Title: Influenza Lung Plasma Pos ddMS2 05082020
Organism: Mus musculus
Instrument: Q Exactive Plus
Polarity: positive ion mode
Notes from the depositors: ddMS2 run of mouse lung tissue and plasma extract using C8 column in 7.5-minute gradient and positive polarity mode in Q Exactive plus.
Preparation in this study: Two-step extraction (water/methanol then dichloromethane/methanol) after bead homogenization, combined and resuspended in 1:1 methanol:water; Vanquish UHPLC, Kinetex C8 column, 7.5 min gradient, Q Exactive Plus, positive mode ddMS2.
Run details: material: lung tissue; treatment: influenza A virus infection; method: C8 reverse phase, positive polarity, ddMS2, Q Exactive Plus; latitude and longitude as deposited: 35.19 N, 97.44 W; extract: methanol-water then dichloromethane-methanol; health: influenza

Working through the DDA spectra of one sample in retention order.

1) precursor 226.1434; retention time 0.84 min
{"ms2": [[72.9378, 13], [90.9482, 11], [106.0655, 15, "C7H8N+"], [112.0508, 14], [113.9644, 24], [121.0652, 19, "C8H9O+"], [127.0126, 17], [131.9744, 8], [134.0604, 25], [149.0604, 16, "C9H9O2+"], [156.9756, 7], [166.0865, 45, "C9H12NO2+"], [181.0577, 6], [192.9102, 5], [208.1335, 100, "C12H18NO2+"], [209.0550, 16], [220.9072, 6]]}
Annotation?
C12H20NO3+; most likely C12H19NO3 as [M+H]+. No structure assigned. (p = 0.97).
Ranked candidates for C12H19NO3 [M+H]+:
- Metiprenaline, COc1cc(C(O)CNC(C)C)ccc1O (40%)
- none of these (60%)

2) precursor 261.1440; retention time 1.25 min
{"ms2": [[56.9656, 10], [57.0707, 23, "C4H9+"], [81.0343, 12, "C5H5O+"], [84.0450, 56, "C4H6NO+"], [84.9602, 14], [86.0971, 100, "C5H12N+"], [98.9847, 37], [109.0290, 11, "C6H5O2+"], [127.0391, 6, "C6H7O3+"], [130.0497, 9, "C5H8NO3+"], [132.1022, 53, "C6H14NO2+"], [196.9332, 8], [198.1128, 8, "C10H16NO3+"], [205.1231, 7], [237.9082, 34], [244.1176, 10], [255.9191, 7], [261.1443, 20, "C11H21N2O5+ (precursor)"]]}
What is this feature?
Best ion formula, uncertain: C11H21N2O5+. Another ion of the same compound would help confirm this. (p = 0.66)

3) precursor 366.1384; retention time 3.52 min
{"ms2": [[60.0452, 22, "C2H6NO+"], [61.0292, 15, "C2H5O2+"], [84.0450, 29, "C4H6NO+"], [85.0290, 14, "C4H5O2+"], [91.0397, 9, "C3H7O3+"], [96.0449, 29, "C5H6NO+"], [97.0290, 17, "C5H5O2+"], [98.0606, 24, "C5H8NO+"], [109.0291, 9, "C6H5O2+"], [126.0553, 59, "C6H8NO2+"], [127.0391, 9, "C6H7O3+"], [138.0552, 74, "C7H8NO2+"], [144.0657, 69, "C6H10NO3+"], [168.0656, 22, "C8H10NO3+"], [184.0738, 23, "C9H12O4+•"], [186.0764, 100, "C8H12NO4+"], [204.0869, 87, "C8H14NO5+"], [366.1389, 29, "C14H24NO10+ (precursor)"]]}
What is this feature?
Composition C14H24NO10+; not identified further. Likely class: Organooxygen compounds. (p = 1.00)

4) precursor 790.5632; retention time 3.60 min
{"ms2": [[60.0816, 6, "C3H10N+"], [86.0970, 28, "C5H12N+"], [125.0001, 20, "C2H6O4P+"], [184.0736, 100, "C5H15NO4P+"], [185.0771, 12], [186.0781, 4], [605.5505, 6, "C39H73O4+"]]}
What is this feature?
C42H81NO10P+; most likely C42H80NO10P as [M+H]+. No structure assigned. Likely class: Glycerophospholipids. (p = 0.91)

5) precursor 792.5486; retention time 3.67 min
{"ms2": [[60.0816, 6, "C3H10N+"], [86.0970, 31, "C5H12N+"], [125.0001, 21, "C2H6O4P+"], [184.0736, 100, "C5H15NO4P+"], [651.5334, 4]]}
What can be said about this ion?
Composition C45H79NO8P+; not identified further. Likely class: Glycerophospholipids. (p = 0.99)
